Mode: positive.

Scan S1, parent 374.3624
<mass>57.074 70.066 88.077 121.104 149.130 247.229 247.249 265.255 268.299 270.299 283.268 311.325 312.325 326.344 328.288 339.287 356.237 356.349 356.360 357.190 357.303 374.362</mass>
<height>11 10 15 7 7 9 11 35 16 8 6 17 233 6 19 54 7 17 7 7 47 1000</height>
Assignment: Composition C22H48NO3+; not identified further. Confidence 0.91. It comes off at 2.7 min.
Assigned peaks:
  70.066: C4H8N+
  88.077: C4H10NO+
  268.299: C18H38N+ loss of C4H10O3
  312.325: C20H42NO+ loss of C2H6O2
  374.362: C22H48NO3+ precursor

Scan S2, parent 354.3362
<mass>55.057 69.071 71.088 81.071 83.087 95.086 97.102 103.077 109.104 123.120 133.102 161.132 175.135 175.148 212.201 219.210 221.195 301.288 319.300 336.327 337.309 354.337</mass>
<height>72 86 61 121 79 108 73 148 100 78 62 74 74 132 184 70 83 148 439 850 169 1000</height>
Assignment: Composition C22H44NO2+; not identified further. Confidence 1.00. It comes off at 2.8 min.
Assigned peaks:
  69.071: C5H9+
  81.071: C6H9+
  83.087: C6H11+
  95.086: C7H11+
  97.102: C7H13+
  133.102: C10H13+
  161.132: C12H17+ loss of C10H27NO2
  175.148: C13H19+ loss of C9H25NO2
  212.201: C13H26NO+ loss of C9H18O
  301.288: C22H37+ loss of 2 H2O + NH3
  319.300: C22H39O+ loss of H2O + NH3
  336.327: C22H42NO+ loss of H2O
  337.309: C22H41O2+ loss of NH3
  354.337: C22H44NO2+ precursor

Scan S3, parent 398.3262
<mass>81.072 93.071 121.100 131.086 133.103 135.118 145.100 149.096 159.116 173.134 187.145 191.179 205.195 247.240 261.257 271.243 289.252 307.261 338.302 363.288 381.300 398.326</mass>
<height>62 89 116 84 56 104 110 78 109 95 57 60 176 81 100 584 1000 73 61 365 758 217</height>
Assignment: Composition C23H44NO4+; not identified further. Confidence 1.00. It comes off at 2.8 min.
Assigned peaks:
  93.071: C7H9+
  121.100: C9H13+
  131.086: C10H11+
  135.118: C10H15+
  149.096: C10H13O+
  191.179: C14H23+
  205.195: C15H25+ loss of C8H19NO4
  261.257: C19H33+ loss of C4H11NO4
  271.243: C20H31+ loss of C3H13NO4
  289.252: C20H33O+ loss of C3H11NO3
  307.261: C20H35O2+ loss of C3H9NO2
  363.288: C23H39O3+ loss of H2O + NH3
  381.300: C23H41O4+ loss of NH3
  398.326: C23H44NO4+ precursor

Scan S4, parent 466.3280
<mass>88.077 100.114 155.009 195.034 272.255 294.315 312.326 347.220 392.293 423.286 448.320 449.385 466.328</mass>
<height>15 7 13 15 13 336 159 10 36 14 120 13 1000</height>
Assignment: C23H49NO6P+; most likely C23H48NO6P as [M+H]+. No structure assigned. Confidence 0.97. It comes off at 3.0 min.
Assigned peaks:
  88.077: C4H10NO+
  294.315: C20H40N+ loss of C3H9O6P
  312.326: C20H42NO+ loss of C3H7O5P
  392.293: C20H43NO4P+ loss of C3H6O2
  423.286: C21H44O6P+ loss of C2H5N
  448.320: C23H47NO5P+ loss of H2O
  466.328: C23H49NO6P+ precursor

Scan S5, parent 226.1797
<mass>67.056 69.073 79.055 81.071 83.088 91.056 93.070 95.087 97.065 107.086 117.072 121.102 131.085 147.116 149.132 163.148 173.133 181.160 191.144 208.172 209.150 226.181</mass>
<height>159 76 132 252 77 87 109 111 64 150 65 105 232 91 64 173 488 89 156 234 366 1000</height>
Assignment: Composition C13H24NO2+; not identified further. Confidence 1.00. It comes off at 3.1 min.
Assigned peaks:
  79.055: C6H7+ loss of C7H17NO2
  93.070: C7H9+ loss of C6H15NO2
  97.065: C6H9O+ loss of C7H15NO
  107.086: C8H11+ loss of C5H13NO2
  121.102: C9H13+ loss of C4H11NO2
  131.085: C10H11+ loss of C3H13NO2
  147.116: C11H15+ loss of C2H9NO2
  149.132: C11H17+ loss of C2H7NO2
  163.148: C12H19+ loss of CH5NO2
  173.133: C13H17+ loss of 2 H2O + NH3
  181.160: C12H21O+ loss of CH3NO
  191.144: C13H19O+ loss of H2O + NH3
  226.181: C13H24NO2+ precursor

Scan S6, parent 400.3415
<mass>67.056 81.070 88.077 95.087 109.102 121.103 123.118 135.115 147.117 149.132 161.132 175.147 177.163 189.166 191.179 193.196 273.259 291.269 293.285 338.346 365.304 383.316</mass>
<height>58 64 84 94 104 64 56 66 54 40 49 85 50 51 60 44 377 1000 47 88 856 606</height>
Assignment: Composition C23H46NO4+; not identified further. Confidence 1.00. It comes off at 3.1 min.
Assigned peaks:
  81.070: C6H9+
  109.102: C8H13+
  123.118: C9H15+
  147.117: C11H15+
  149.132: C11H17+
  161.132: C12H17+
  177.163: C13H21+
  191.179: C14H23+
  193.196: C14H25+
  273.259: C20H33+ loss of C3H13NO4
  291.269: C20H35O+ loss of C3H11NO3
  293.285: C20H37O+ loss of C3H9NO3
  365.304: C23H41O3+ loss of H2O + NH3
  383.316: C23H43O4+ loss of NH3

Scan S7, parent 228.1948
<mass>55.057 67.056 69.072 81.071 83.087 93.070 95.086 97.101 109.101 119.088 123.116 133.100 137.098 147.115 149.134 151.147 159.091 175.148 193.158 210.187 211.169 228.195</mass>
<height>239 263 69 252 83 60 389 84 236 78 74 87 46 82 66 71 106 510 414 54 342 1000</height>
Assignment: Composition C13H26NO2+; not identified further. Confidence 1.00. It comes off at 3.1 min.
Assigned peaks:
  81.071: C6H9+ loss of C7H17NO2
  83.087: C6H11+ loss of C7H15NO2
  93.070: C7H9+ loss of C6H17NO2
  95.086: C7H11+ loss of C6H15NO2
  97.101: C7H13+ loss of C6H13NO2
  109.101: C8H13+ loss of C5H13NO2
  123.116: C9H15+ loss of C4H11NO2
  133.100: C10H13+ loss of C3H13NO2
  175.148: C13H19+ loss of 2 H2O + NH3
  193.158: C13H21O+ loss of H2O + NH3
  211.169: C13H23O2+ loss of NH3
  228.195: C13H26NO2+ precursor

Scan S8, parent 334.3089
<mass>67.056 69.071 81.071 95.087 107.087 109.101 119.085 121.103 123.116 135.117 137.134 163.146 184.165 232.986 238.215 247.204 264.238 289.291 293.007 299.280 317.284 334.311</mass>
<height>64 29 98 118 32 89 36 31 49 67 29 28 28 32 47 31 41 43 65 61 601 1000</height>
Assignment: Composition C22H40NO+; not identified further. Confidence 0.99. It comes off at 3.3 min.
Assigned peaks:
  69.071: C5H9+
  81.071: C6H9+
  95.087: C7H11+
  107.087: C8H11+
  109.101: C8H13+
  119.085: C9H11+
  123.116: C9H15+
  135.117: C10H15+ loss of C12H25NO
  238.215: C15H28NO+ loss of C7H12
  247.204: C17H27O+ loss of C5H13N
  289.291: C21H37+ loss of CH3NO
  317.284: C22H37O+ loss of NH3
  334.311: C22H40NO+ precursor

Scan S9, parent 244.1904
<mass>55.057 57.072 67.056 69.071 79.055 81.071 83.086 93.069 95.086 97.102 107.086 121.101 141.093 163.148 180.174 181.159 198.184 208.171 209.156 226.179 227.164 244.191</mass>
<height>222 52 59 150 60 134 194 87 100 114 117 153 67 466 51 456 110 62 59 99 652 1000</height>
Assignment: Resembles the [M+H]+ spectrum of Brassylic acid (O=C(O)CCCCCCCCCCCC(=O)O, m/z 245.1747); the precursor differs by +HN -O. Ion C13H26NO3+, neutral C13H25NO3. The formula is firmer than the structure. It comes off at 3.4 min.
Assigned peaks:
  79.055: C6H7+ loss of C7H19NO3
  81.071: C6H9+ loss of C7H17NO3
  83.086: C6H11+ loss of C7H15NO3
  93.069: C7H9+ loss of C6H17NO3
  95.086: C7H11+ loss of C6H15NO3
  97.102: C7H13+ loss of C6H13NO3
  107.086: C8H11+ loss of C5H15NO3
  121.101: C9H13+ loss of C4H13NO3
  163.148: C12H19+ loss of CH7NO3
  180.174: C12H22N+ loss of CH2O2 + H2O
  181.159: C12H21O+ loss of CH5NO2
  198.184: C12H24NO+ loss of CH2O2
  226.179: C13H24NO2+ loss of H2O
  227.164: C13H23O3+ loss of NH3
  244.191: C13H26NO3+ precursor

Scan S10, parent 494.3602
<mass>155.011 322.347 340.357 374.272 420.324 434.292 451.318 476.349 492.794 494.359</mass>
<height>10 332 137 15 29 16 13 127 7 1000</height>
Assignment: [M+H]+ of LPE O-20:1, C25H52NO6P. Confidence 0.91. It comes off at 3.9 min.
Assigned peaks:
  322.347: C22H44N+ loss of C3H9O6P
  340.357: C22H46NO+ loss of C3H7O5P
  420.324: C22H47NO4P+ loss of C3H6O2
  476.349: C25H51NO5P+ loss of H2O
  494.359: C25H53NO6P+ precursor

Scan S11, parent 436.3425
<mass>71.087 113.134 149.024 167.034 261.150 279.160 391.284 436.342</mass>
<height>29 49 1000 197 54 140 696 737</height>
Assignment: C26H46NO4+; most likely C26H42O4 as [M+NH4]+. No structure assigned. Confidence 0.94. It comes off at 4.1 min.
Assigned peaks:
  113.134: C8H17+
  149.024: C8H5O3+
  167.034: C8H7O4+
  279.160: C16H23O4+ loss of C10H23N
  391.284: C24H39O4+ loss of C2H7N
  436.342: C26H46NO4+ precursor

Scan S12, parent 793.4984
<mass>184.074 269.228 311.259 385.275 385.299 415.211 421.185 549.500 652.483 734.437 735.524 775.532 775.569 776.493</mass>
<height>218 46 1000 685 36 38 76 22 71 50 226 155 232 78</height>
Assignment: Composition C44H74O10P+; not identified further. Confidence 0.98. It comes off at 4.4 min.
Assigned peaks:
  184.074: C9H12O4+•
  269.228: C20H29+
  311.259: C19H35O3+
  385.275: C25H37O3+

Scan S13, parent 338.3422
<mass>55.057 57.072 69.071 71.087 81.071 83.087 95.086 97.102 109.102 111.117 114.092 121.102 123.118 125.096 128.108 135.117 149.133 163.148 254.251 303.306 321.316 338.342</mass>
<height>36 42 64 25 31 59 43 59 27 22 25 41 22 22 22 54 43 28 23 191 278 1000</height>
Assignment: Composition C22H44NO+; not identified further. Confidence 1.00. It comes off at 4.5 min.
Assigned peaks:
  81.071: C6H9+
  83.087: C6H11+
  95.086: C7H11+
  97.102: C7H13+
  109.102: C8H13+
  111.117: C8H15+
  114.092: C6H12NO+
  121.102: C9H13+
  123.118: C9H15+
  125.096: C8H13O+
  128.108: C7H14NO+
  135.117: C10H15+
  149.133: C11H17+ loss of C11H27NO
  163.148: C12H19+ loss of C10H25NO
  303.306: C22H39+ loss of H2O + NH3
  321.316: C22H41O+ loss of NH3
  338.342: C22H44NO+ precursor

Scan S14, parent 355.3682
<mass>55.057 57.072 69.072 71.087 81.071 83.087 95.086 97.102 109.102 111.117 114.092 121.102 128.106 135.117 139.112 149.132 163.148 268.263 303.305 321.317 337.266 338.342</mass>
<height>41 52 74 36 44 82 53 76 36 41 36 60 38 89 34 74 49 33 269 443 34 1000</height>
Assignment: Best ion formula, uncertain: C22H47N2O+. Confidence 0.81. It comes off at 4.6 min.
Assigned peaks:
  81.071: C6H9+
  83.087: C6H11+
  95.086: C7H11+
  97.102: C7H13+
  111.117: C8H15+
  121.102: C9H13+
  135.117: C10H15+
  149.132: C11H17+
  163.148: C12H19+ loss of C10H28N2O
  338.342: C22H44NO+ loss of NH3

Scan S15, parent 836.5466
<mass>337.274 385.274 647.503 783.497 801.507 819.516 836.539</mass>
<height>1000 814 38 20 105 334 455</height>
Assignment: Best ion formula, uncertain: C46H79NO10P+. It comes off at 4.7 min.
Assigned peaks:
  337.274: C21H37O3+
  801.507: C46H74O9P+ loss of H2O + NH3
  819.516: C46H76O10P+ loss of NH3
  836.539: C46H79NO10P+ precursor

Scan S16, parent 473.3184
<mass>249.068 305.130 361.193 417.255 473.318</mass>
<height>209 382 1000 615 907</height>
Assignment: C29H46O3P+; most likely C29H45O3P as [M+H]+. No structure assigned. Class: Benzene and substituted derivatives. Confidence 0.92. It comes off at 4.7 min.
Assigned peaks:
  249.068: C13H14O3P+
  305.130: C17H22O3P+ loss of C12H24
  361.193: C21H30O3P+ loss of C8H16
  417.255: C25H38O3P+ loss of C4H8
  473.318: C29H46O3P+ precursor
Ranked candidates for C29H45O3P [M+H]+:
  0.25 CC(C)(C)c1ccc(OP(C)(=O)Oc2ccc(C(C)(C)C)cc2C(C)(C)C)c(C(C)(C)C)c1
  0.14 bis(2,4-ditert-butylphenyl) methyl phosphite, COP(Oc1ccc(C(C)(C)C)cc1C(C)(C)C)Oc1ccc(C(C)(C)C)cc1C(C)(C)C
  0.11 Cc1cc(C(C)(C)C)c(OP(O)Oc2ccc(C(C)(C)C)cc2C(C)(C)C)c(C(C)(C)C)c1
  0.50 something else

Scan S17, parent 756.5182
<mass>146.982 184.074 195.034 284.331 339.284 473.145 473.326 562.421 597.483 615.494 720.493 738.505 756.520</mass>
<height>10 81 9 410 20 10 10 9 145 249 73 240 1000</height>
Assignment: Composition C41H75NO9P+; not identified further. Confidence 0.92. It comes off at 4.8 min.
Assigned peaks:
  184.074: C5H15NO4P+
  284.331: C19H42N+
  615.494: C39H68O3P+ loss of C2H7NO6
  720.493: C41H71NO7P+ loss of 2 H2O
  738.505: C41H73NO8P+ loss of H2O
  756.520: C41H75NO9P+ precursor

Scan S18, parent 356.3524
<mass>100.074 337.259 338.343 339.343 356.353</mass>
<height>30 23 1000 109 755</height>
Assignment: Composition C22H46NO2+; not identified further. Confidence 1.00. It comes off at 4.9 min.
Assigned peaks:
  338.343: C22H44NO+ loss of H2O
  356.353: C22H46NO2+ precursor
Ranked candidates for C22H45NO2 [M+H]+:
  0.11 N-butyl-12-hydroxyoctadecanamide, CCCCCCC(O)CCCCCCCCCCC(=O)NCCCC
  0.04 6-(hexadecylamino)hexanoic acid, CCCCCCCCCCCCCCCCNCCCCCC(=O)O
  0.85 something else

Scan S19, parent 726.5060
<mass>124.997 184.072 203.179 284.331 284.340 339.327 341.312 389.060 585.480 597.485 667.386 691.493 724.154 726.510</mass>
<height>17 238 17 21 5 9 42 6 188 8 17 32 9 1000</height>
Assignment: Composition C40H73NO8P+; not identified further. Confidence 0.90. It comes off at 5.0 min.
Assigned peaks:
  184.072: C5H15NO4P+
  203.179: C15H23+
  284.331: C19H42N+
  691.493: C40H70NO6P+•
  726.510: C40H73NO8P+ precursor

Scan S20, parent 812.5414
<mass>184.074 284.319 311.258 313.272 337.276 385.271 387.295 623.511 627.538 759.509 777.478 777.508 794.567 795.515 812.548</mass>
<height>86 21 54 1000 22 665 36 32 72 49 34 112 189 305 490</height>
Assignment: Composition C44H79NO10P+; not identified further. Class: Glycerophospholipids. Confidence 0.99. It comes off at 5.0 min.
Assigned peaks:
  184.074: C5H15NO4P+
  311.258: C19H35O3+
  313.272: C19H37O3+
  385.271: C18H42O6P+
  627.538: C41H71O4+ loss of C3H8NO6P
  777.508: C44H74O9P+ loss of H2O + NH3
  795.515: C44H76O10P+ loss of NH3
  812.548: C44H79NO10P+ precursor

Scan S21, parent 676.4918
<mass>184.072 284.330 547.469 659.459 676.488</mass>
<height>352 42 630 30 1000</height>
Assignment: Fragments are those of a phosphatidylcholine. Mass fits PC 28:1, C36H70NO8P, as [M+H]+. It comes off at 5.0 min.
Assigned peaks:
  184.072: C5H15NO4P+
  284.330: C19H42N+
  547.469: C35H63O4+ loss of CH8NO4P
  676.488: C36H71NO8P+ precursor

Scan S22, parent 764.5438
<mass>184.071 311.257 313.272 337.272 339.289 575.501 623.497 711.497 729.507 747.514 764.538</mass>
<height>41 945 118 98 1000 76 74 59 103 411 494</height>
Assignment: Best ion formula, uncertain: C40H79NO10P+. It comes off at 5.0 min.
Assigned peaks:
  311.257: C19H35O3+
  313.272: C19H37O3+
  337.272: C21H37O3+
  339.289: C21H39O3+
  575.501: C37H67O4+ loss of C3H12NO6P
  711.497: C40H72O8P+ loss of 2 H2O + NH3
  729.507: C40H74O9P+ loss of H2O + NH3
  747.514: C40H76O10P+ loss of NH3
  764.538: C40H79NO10P+ precursor

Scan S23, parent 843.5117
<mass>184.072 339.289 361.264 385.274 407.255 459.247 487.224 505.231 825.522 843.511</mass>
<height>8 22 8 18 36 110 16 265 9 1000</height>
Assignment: C46H77NaO10P+; most likely C46H77O10P as [M+Na]+. No structure assigned. Confidence 0.98. It comes off at 5.1 min.
Assigned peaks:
  505.231: C25H39NaO7P+
  843.511: C46H77NaO10P+ precursor

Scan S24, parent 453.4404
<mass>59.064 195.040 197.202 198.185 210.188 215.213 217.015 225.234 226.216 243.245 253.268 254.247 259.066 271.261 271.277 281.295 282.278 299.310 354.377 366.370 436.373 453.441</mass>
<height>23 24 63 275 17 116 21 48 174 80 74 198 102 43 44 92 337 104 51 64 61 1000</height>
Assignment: C28H57N2O2+; most likely C28H56N2O2 as [M+H]+. No structure assigned. Confidence 0.95. It comes off at 5.1 min.
Assigned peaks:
  197.202: C12H25N2+
  198.185: C12H24NO+
  215.213: C12H27N2O+
  225.234: C14H29N2+
  226.216: C14H28NO+
  243.245: C14H31N2O+
  254.247: C16H32NO+ loss of C12H25NO
  281.295: C18H37N2+ loss of C10H20O2
  282.278: C18H36NO+ loss of C10H21NO
  453.441: C28H57N2O2+ precursor
Ranked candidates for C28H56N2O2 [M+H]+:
  0.18 CCCCCCCCCCCCCC(=O)NCCNC(=O)CCCCCCCCCCC (in silico)
  0.03 N-[4-(dodecanoylamino)butyl]dodecanamide, CCCCCCCCCCCC(=O)NCCCCNC(=O)CCCCCCCCCCC
  0.79 something else

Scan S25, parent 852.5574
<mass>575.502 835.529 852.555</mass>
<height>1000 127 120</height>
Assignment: C43H83NO13P+; most likely C43H79O13P as [M+NH4]+. No structure assigned. Confidence 0.97. It comes off at 5.2 min.
Assigned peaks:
  575.502: C37H67O4+
  835.529: C43H80O13P+ loss of NH3
  852.555: C43H83NO13P+ precursor

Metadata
Sample origin: Homo sapiens
Method: positive mode QTOF
Material: cultured liver cells
Strain: HepG2
Study: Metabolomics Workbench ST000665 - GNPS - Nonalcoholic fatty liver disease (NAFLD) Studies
